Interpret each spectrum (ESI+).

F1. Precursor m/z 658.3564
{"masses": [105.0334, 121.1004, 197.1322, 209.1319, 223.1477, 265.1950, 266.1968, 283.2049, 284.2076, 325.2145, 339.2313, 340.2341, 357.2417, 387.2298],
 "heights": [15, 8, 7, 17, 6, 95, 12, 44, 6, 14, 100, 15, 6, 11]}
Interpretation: Ion C36H52NO10+, likely [M+NH4]+ of C36H48O10; structure open. Estimated probability 0.98. Eluted at 9.5 min.
Peak assignments: 105.0334 = C7H5O+; 197.1322 = C15H17+; 209.1319 = C16H17+; 223.1477 = C17H19+; 265.1950 = C20H25+; 283.2049 = C20H27O+; 325.2145 = C22H29O2+; 339.2313 = C23H31O2+; 357.2417 = C23H33O3+; 387.2298 = C27H31O2+

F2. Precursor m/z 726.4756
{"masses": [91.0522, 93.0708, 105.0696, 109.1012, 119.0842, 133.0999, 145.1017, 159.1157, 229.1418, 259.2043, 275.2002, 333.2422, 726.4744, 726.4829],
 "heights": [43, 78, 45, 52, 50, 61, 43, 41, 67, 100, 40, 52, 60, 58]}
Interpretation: The ion is C39H68NO11+. Estimated probability 0.97. Eluted at 9.6 min.
Peak assignments: 105.0696 = C8H9+; 109.1012 = C8H13+; 119.0842 = C9H11+; 229.1418 = C12H21O4+; 259.2043 = C18H27O+; 275.2002 = C18H27O2+; 333.2422 = C21H33O3+; 726.4744 = precursor; 726.4829 = precursor

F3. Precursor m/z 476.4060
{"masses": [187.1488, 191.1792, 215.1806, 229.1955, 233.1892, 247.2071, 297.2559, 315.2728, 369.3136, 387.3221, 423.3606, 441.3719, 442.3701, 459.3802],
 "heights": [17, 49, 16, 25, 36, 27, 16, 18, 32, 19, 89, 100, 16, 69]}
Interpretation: Ion C30H54NO3+, likely [M+NH4]+ of C30H50O3; structure open. Estimated probability 0.95. Eluted at 9.6 min.
Peak assignments: 187.1488 = C14H19+; 191.1792 = C14H23+; 229.1955 = C17H25+; 233.1892 = C16H25O+; 423.3606 = C30H47O+; 441.3719 = C30H49O2+; 459.3802 = C30H51O3+

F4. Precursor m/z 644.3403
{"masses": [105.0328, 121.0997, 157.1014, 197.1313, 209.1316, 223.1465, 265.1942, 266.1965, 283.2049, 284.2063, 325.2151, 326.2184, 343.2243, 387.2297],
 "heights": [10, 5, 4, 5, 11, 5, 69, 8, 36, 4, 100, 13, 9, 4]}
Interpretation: Ion C35H50NO10+, likely [M+NH4]+ of C35H46O10; structure open. Estimated probability 0.92. Eluted at 9.6 min.
Peak assignments: 105.0328 = C7H5O+; 157.1014 = C12H13+; 197.1313 = C15H17+; 209.1316 = C16H17+; 223.1465 = C17H19+; 265.1942 = C20H25+; 283.2049 = C20H27O+; 325.2151 = C22H29O2+; 343.2243 = C22H31O3+; 387.2297 = C27H31O2+

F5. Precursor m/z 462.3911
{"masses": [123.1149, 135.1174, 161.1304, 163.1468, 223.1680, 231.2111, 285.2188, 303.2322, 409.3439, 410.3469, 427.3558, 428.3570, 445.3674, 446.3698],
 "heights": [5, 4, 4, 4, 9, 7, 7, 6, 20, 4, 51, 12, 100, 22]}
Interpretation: The ion is C29H52NO3+. Estimated probability 1.00. Eluted at 9.6 min.
Peak assignments: 163.1468 = C12H19+; 223.1680 = C14H23O2+; 231.2111 = C17H27+; 303.2322 = C20H31O2+; 409.3439 = C29H45O+; 427.3558 = C29H47O2+; 445.3674 = C29H49O3+

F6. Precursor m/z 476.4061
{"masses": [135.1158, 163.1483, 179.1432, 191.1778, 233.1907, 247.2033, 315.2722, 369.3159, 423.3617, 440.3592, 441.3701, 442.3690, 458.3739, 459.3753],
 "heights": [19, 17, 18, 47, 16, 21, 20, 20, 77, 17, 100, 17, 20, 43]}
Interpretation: Ion C30H54NO3+, likely [M+NH4]+ of C30H50O3; structure open. Estimated probability 0.95. Eluted at 9.7 min.
Peak assignments: 163.1483 = C12H19+; 179.1432 = C12H19O+; 191.1778 = C14H23+; 233.1907 = C16H25O+; 423.3617 = C30H47O+; 441.3701 = C30H49O2+; 442.3690 = C29H48NO2+; 458.3739 = C30H50O3+•

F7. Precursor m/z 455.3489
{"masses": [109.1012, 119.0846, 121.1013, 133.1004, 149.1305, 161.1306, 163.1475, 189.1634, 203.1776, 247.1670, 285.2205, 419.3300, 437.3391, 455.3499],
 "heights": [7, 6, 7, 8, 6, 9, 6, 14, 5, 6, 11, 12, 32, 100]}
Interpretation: The ion is C30H47O3+. Estimated probability 1.00. Eluted at 9.7 min.
Peak assignments: 109.1012 = C8H13+; 119.0846 = C9H11+; 163.1475 = C12H19+; 189.1634 = C14H21+; 203.1776 = C15H23+; 247.1670 = C16H23O2+; 285.2205 = C20H29O+; 419.3300 = C30H43O+; 437.3391 = C30H45O2+; 455.3499 = precursor

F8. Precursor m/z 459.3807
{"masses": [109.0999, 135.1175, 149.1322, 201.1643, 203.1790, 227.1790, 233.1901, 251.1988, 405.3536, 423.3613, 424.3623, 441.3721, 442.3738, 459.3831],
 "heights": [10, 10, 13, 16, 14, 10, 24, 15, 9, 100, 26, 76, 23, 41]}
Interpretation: The ion is C30H51O3+. Estimated probability 1.00. Eluted at 9.8 min.
Peak assignments: 109.0999 = C8H13+; 149.1322 = C11H17+; 201.1643 = C15H21+; 203.1790 = C15H23+; 227.1790 = C17H23+; 233.1901 = C16H25O+; 251.1988 = C16H27O2+; 423.3613 = C30H47O+; 441.3721 = C30H49O2+; 459.3831 = precursor

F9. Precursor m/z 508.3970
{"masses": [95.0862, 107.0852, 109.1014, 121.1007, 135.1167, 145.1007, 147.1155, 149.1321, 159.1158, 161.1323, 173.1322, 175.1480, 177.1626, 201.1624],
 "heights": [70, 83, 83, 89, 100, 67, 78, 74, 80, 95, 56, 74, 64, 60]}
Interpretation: The ion is C30H54NO5+. Estimated probability 0.99. Eluted at 9.8 min.
Peak assignments: 95.0862 = C7H11+; 107.0852 = C8H11+; 109.1014 = C8H13+; 149.1321 = C11H17+; 173.1322 = C13H17+; 175.1480 = C13H19+; 177.1626 = C13H21+; 201.1624 = C15H21+

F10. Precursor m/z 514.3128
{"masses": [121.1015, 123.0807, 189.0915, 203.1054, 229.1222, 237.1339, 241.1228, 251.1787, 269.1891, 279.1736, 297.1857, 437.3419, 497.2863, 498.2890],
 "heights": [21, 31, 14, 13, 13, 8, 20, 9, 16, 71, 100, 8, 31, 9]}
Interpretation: Ion C30H44NO6+, likely [M+NH4]+ of C30H40O6; structure open. Estimated probability 0.92. Eluted at 9.9 min.
Peak assignments: 123.0807 = C8H11O+; 189.0915 = C12H13O2+; 203.1054 = C13H15O2+; 229.1222 = C15H17O2+; 237.1339 = C10H21O6+; 241.1228 = C16H17O2+; 251.1787 = C19H23+; 269.1891 = C19H25O+; 279.1736 = C20H23O+; 297.1857 = C20H25O2+; 497.2863 = C30H41O6+

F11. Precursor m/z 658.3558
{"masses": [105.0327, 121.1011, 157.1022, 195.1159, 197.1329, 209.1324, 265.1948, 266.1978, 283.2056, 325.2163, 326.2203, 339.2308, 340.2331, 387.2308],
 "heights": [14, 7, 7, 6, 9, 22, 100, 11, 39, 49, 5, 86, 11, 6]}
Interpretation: Ion C36H52NO10+, likely [M+NH4]+ of C36H48O10; structure open. Estimated probability 0.99. Eluted at 9.9 min.
Peak assignments: 105.0327 = C7H5O+; 195.1159 = C15H15+; 197.1329 = C15H17+; 209.1324 = C16H17+; 265.1948 = C20H25+; 283.2056 = C20H27O+; 325.2163 = C22H29O2+; 339.2308 = C23H31O2+; 387.2308 = C27H31O2+

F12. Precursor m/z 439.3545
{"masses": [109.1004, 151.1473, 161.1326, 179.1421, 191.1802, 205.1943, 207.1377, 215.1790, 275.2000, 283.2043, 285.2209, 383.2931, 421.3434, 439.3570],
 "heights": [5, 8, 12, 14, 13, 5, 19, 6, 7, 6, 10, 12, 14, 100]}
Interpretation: The ion is C30H47O2+. Estimated probability 1.00. Eluted at 10.0 min.
Peak assignments: 109.1004 = C8H13+; 151.1473 = C11H19+; 179.1421 = C12H19O+; 205.1943 = C15H25+; 207.1377 = C13H19O2+; 215.1790 = C16H23+; 275.2000 = C18H27O2+; 283.2043 = C20H27O+; 285.2209 = C20H29O+; 383.2931 = C26H39O2+; 421.3434 = C30H45O+; 439.3570 = precursor

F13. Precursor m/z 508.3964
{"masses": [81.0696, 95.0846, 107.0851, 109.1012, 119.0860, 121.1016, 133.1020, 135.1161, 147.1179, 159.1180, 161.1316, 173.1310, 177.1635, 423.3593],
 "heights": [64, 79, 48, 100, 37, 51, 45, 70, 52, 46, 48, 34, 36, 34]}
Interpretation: Ion C30H54NO5+, likely [M+NH4]+ of C30H50O5; structure open. Estimated probability 0.95. Eluted at 10.0 min.
Peak assignments: 81.0696 = C6H9+; 95.0846 = C7H11+; 107.0851 = C8H11+; 109.1012 = C8H13+; 119.0860 = C9H11+; 173.1310 = C13H17+; 177.1635 = C13H21+

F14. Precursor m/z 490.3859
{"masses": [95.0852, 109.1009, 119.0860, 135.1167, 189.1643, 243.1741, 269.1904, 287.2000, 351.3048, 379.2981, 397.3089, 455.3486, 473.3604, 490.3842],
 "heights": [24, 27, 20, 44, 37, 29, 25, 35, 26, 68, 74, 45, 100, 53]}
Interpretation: The ion is C30H52NO4+. Estimated probability 0.99. Eluted at 10.0 min.
Peak assignments: 95.0852 = C7H11+; 109.1009 = C8H13+; 119.0860 = C9H11+; 189.1643 = C14H21+; 243.1741 = C17H23O+; 269.1904 = C19H25O+; 287.2000 = C19H27O2+; 379.2981 = C27H39O+; 397.3089 = C27H41O2+; 455.3486 = C30H47O3+; 473.3604 = C30H49O4+; 490.3842 = precursor

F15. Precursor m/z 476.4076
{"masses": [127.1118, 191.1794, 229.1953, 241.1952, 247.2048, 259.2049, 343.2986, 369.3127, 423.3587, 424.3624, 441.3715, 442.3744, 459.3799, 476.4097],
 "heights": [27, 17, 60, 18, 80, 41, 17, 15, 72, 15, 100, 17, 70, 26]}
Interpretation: The ion is C30H54NO3+. Estimated probability 1.00. Eluted at 10.1 min.
Peak assignments: 127.1118 = C8H15O+; 191.1794 = C14H23+; 229.1953 = C17H25+; 241.1952 = C18H25+; 247.2048 = C17H27O+; 259.2049 = C18H27O+; 343.2986 = C24H39O+; 423.3587 = C30H47O+; 441.3715 = C30H49O2+; 459.3799 = C30H51O3+; 476.4097 = precursor

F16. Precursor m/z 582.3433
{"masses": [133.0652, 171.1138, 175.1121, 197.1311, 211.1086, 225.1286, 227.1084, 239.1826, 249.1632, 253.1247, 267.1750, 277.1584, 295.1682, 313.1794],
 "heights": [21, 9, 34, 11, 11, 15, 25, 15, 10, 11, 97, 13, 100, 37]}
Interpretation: Ion C34H48NO7+, likely [M+NH4]+ of C34H44O7; structure open. Estimated probability 0.95. Eluted at 10.1 min.
Peak assignments: 133.0652 = C9H9O+; 175.1121 = C12H15O+; 197.1311 = C15H17+; 249.1632 = C19H21+; 267.1750 = C19H23O+; 277.1584 = C20H21O+; 295.1682 = C20H23O2+; 313.1794 = C20H25O3+

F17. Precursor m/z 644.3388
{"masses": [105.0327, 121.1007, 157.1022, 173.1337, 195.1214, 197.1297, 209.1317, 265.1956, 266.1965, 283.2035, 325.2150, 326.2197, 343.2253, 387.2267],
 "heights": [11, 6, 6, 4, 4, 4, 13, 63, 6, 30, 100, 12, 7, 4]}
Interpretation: Ion C35H50NO10+, likely [M+NH4]+ of C35H46O10; structure open. Estimated probability 0.92. Eluted at 10.1 min.
Peak assignments: 105.0327 = C7H5O+; 195.1214 = C8H19O5+; 209.1317 = C16H17+; 265.1956 = C20H25+; 283.2035 = C20H27O+; 325.2150 = C22H29O2+; 343.2253 = C22H31O3+

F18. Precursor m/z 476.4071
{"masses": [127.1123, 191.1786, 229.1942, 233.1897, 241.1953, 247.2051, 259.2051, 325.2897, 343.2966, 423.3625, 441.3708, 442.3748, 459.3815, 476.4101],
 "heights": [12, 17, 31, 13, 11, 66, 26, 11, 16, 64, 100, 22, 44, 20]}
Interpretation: The ion is C30H54NO3+. Estimated probability 1.00. Eluted at 10.1 min.
Peak assignments: 127.1123 = C8H15O+; 191.1786 = C14H23+; 229.1942 = C17H25+; 233.1897 = C16H25O+; 241.1953 = C18H25+; 247.2051 = C17H27O+; 259.2051 = C18H27O+; 343.2966 = C24H39O+; 423.3625 = C30H47O+; 441.3708 = C30H49O2+; 459.3815 = C30H51O3+; 476.4101 = precursor

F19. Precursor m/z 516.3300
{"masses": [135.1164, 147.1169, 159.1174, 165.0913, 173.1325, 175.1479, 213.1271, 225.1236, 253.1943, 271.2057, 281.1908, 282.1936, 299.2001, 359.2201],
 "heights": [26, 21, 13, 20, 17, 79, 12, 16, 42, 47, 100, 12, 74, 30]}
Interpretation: Ion C30H46NO6+, likely [M+NH4]+ of C30H42O6; structure open. Estimated probability 0.97. Eluted at 10.3 min.
Peak assignments: 165.0913 = C10H13O2+; 173.1325 = C13H17+; 175.1479 = C13H19+; 213.1271 = C15H17O+; 253.1943 = C19H25+; 271.2057 = C19H27O+; 281.1908 = C20H25O+; 299.2001 = C20H27O2+; 359.2201 = C22H31O4+

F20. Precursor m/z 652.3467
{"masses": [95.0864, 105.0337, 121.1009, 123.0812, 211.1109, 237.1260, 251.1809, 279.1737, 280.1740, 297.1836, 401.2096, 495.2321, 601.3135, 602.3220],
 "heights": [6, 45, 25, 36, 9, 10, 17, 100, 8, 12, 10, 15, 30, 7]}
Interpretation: Best formula C36H42FN9O2 as [M+H]+; not identified further. Eluted at 10.4 min.
Peak assignments: 123.0812 = C5H12FO2+; 251.1809 = C16H24FO+; 601.3135 = C36H39N7O2+•; 602.3220 = C36H40N7O2+

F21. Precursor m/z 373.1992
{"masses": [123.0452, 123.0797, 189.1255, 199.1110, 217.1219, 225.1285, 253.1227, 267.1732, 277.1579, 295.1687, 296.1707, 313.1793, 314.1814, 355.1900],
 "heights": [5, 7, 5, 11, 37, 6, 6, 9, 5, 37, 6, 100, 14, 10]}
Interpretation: The ion is C22H29O5+. Estimated probability 1.00. Eluted at 10.5 min.
Peak assignments: 123.0797 = C8H11O+; 199.1110 = C14H15O+; 217.1219 = C14H17O2+; 253.1227 = C17H17O2+; 267.1732 = C19H23O+; 277.1579 = C20H21O+; 295.1687 = C20H23O2+; 313.1793 = C20H25O3+; 355.1900 = C22H27O4+

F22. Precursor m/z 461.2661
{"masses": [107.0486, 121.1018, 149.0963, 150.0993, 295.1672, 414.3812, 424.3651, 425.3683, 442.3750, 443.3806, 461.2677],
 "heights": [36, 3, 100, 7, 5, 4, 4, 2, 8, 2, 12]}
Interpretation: The ion is C30H37O4+. This ion alone may not settle the call. Estimated probability 0.90. Eluted at 10.5 min.
Peak assignments: 107.0486 = C7H7O+; 149.0963 = C10H13O+; 295.1672 = C20H23O2+; 461.2677 = precursor

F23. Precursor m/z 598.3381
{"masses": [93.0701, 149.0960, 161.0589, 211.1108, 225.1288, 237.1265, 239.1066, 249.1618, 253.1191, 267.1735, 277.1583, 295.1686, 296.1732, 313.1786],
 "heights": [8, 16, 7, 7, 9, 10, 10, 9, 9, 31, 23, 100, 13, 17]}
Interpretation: Ion C34H48NO8+, likely [M+NH4]+ of C34H44O8; structure open. Estimated probability 0.96. Eluted at 10.5 min.
Peak assignments: 93.0701 = C7H9+; 149.0960 = C10H13O+; 161.0589 = C10H9O2+; 211.1108 = C15H15O+; 237.1265 = C17H17O+; 239.1066 = C16H15O2+; 249.1618 = C19H21+; 267.1735 = C19H23O+; 277.1583 = C20H21O+; 295.1686 = C20H23O2+; 313.1786 = C20H25O3+

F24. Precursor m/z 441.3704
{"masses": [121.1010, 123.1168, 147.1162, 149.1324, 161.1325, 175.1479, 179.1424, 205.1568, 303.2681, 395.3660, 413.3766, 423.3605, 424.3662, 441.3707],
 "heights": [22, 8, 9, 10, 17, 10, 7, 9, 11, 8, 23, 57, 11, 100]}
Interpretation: The ion is C30H49O2+. Estimated probability 1.00. Eluted at 10.6 min.
Peak assignments: 123.1168 = C9H15+; 149.1324 = C11H17+; 175.1479 = C13H19+; 179.1424 = C12H19O+; 303.2681 = C21H35O+; 395.3660 = C29H47+; 413.3766 = C29H49O+; 423.3605 = C30H47O+; 441.3707 = precursor

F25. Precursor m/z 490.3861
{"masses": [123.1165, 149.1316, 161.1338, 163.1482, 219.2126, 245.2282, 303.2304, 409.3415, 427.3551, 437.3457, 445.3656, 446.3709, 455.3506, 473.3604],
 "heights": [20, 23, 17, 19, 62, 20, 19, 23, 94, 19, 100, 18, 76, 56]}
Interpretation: The ion is C30H52NO4+. Estimated probability 1.00. Eluted at 10.6 min.
Peak assignments: 123.1165 = C9H15+; 149.1316 = C11H17+; 163.1482 = C12H19+; 303.2304 = C20H31O2+; 427.3551 = C29H47O2+; 445.3656 = C29H49O3+; 455.3506 = C30H47O3+; 473.3604 = C30H49O4+

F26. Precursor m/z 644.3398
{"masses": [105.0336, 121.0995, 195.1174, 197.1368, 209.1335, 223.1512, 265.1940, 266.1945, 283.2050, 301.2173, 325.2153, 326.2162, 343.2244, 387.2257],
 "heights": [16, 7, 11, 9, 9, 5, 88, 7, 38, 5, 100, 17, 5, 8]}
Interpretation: Ion C35H50NO10+, likely [M+NH4]+ of C35H46O10; structure open. Estimated probability 0.91. Eluted at 10.7 min.
Peak assignments: 105.0336 = C7H5O+; 195.1174 = C15H15+; 265.1940 = C20H25+; 283.2050 = C20H27O+; 325.2153 = C22H29O2+; 343.2244 = C22H31O3+

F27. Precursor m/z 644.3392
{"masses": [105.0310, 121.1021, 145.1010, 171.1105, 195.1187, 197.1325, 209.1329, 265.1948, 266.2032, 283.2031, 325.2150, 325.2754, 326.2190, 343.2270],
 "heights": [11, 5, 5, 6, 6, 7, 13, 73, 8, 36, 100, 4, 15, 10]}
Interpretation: Ion C35H50NO10+, likely [M+NH4]+ of C35H46O10; structure open. Estimated probability 0.91. Eluted at 10.9 min.
Peak assignments: 197.1325 = C15H17+; 209.1329 = C16H17+; 265.1948 = C20H25+; 283.2031 = C20H27O+; 325.2150 = C22H29O2+; 343.2270 = C22H31O3+

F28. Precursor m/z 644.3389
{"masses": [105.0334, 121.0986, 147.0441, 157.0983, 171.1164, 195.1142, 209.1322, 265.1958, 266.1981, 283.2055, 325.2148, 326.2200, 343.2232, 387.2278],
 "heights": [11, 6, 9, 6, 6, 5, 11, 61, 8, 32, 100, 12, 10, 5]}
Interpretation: Ion C35H50NO10+, likely [M+NH4]+ of C35H46O10; structure open. Estimated probability 0.90. Eluted at 11.2 min.
Peak assignments: 105.0334 = C7H5O+; 147.0441 = C9H7O2+; 171.1164 = C13H15+; 209.1322 = C16H17+; 265.1958 = C20H25+; 283.2055 = C20H27O+; 325.2148 = C22H29O2+

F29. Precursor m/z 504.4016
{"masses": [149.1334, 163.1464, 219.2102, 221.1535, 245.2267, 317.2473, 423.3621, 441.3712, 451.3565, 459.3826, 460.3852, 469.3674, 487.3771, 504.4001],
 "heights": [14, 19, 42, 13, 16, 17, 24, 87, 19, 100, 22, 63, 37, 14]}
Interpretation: The ion is C31H54NO4+. Estimated probability 0.98. Eluted at 11.2 min.
Peak assignments: 219.2102 = C16H27+; 221.1535 = C14H21O2+; 245.2267 = C18H29+; 317.2473 = C21H33O2+; 423.3621 = C30H47O+; 441.3712 = C30H49O2+; 451.3565 = C31H47O2+; 459.3826 = C30H51O3+; 469.3674 = C31H49O3+; 487.3771 = C31H51O4+; 504.4001 = precursor

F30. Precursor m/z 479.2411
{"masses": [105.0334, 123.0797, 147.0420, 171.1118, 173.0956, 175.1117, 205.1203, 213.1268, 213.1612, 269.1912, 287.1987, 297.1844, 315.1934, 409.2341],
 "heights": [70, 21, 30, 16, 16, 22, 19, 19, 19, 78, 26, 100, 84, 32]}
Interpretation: The ion is C29H35O6+. Estimated probability 0.94. Eluted at 11.3 min.
Structure candidates, most likely first: CC(=O)OC1C(C)=CC2(OC(=O)c3ccccc3)C(=O)C(C)=CC3C(CCC4(C)OC4C12)C3(C)C as [M+H]+: 0.04; CC(=O)OC12CC(C)C(OC(=O)c3ccccc3)C1C=C(C)C(O)CC(=O)C(C)(C)C=CC(C)C2=O as [M+H-H2O]+: 0.04; CC(=O)OC1C(C)=CC23C(=O)C(C=C(C)C(OC(=O)c4ccccc4)C12O)C1C(CC3C)C1(C)C as [M+H]+: 0.03; none of these: 0.89
Peak assignments: 105.0334 = C7H5O+; 123.0797 = C8H11O+; 173.0956 = C12H13O+; 175.1117 = C12H15O+; 213.1268 = C15H17O+; 287.1987 = C19H27O2+; 297.1844 = C20H25O2+; 315.1934 = C20H27O3+; 409.2341 = C26H33O4+

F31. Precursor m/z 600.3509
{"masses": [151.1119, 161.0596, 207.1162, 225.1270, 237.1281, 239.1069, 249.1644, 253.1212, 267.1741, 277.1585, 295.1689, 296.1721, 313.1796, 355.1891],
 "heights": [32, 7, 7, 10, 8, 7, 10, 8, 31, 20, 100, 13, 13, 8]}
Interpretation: Ion C34H50NO8+, likely [M+NH4]+ of C34H46O8; structure open. Estimated probability 0.98. Eluted at 11.3 min.
Peak assignments: 151.1119 = C10H15O+; 161.0596 = C10H9O2+; 207.1162 = C16H15+; 225.1270 = C16H17O+; 237.1281 = C17H17O+; 239.1069 = C16H15O2+; 249.1644 = C19H21+; 253.1212 = C17H17O2+; 267.1741 = C19H23O+; 277.1585 = C20H21O+; 295.1689 = C20H23O2+; 313.1796 = C20H25O3+; 355.1891 = C22H27O4+

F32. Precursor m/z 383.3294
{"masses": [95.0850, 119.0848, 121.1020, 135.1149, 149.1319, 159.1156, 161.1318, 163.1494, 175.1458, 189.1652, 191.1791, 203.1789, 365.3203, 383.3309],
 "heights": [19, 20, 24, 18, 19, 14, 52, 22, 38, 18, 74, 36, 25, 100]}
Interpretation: The ion is C27H43O+. Estimated probability 0.99. Eluted at 11.4 min.
Peak assignments: 95.0850 = C7H11+; 119.0848 = C9H11+; 149.1319 = C11H17+; 191.1791 = C14H23+; 203.1789 = C15H23+; 365.3203 = C27H41+; 383.3309 = precursor

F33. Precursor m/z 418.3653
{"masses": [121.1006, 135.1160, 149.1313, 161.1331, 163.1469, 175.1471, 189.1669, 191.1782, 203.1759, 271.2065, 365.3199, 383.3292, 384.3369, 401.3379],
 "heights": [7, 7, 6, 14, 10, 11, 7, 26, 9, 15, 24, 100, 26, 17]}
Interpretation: Ion C27H48NO2+, likely [M+NH4]+ of C27H44O2; structure open. Estimated probability 0.97. Eluted at 11.5 min.
Peak assignments: 149.1313 = C11H17+; 163.1469 = C12H19+; 175.1471 = C13H19+; 191.1782 = C14H23+; 365.3199 = C27H41+; 383.3292 = C27H43O+; 384.3369 = C27H44O+•; 401.3379 = C27H45O2+

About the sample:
Source given for the study: eudicotyledons
Mass spectrometer: Maxis II q-TOF
Preparation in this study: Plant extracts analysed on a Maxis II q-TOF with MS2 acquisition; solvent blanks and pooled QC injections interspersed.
Title: Various plant parts
Repository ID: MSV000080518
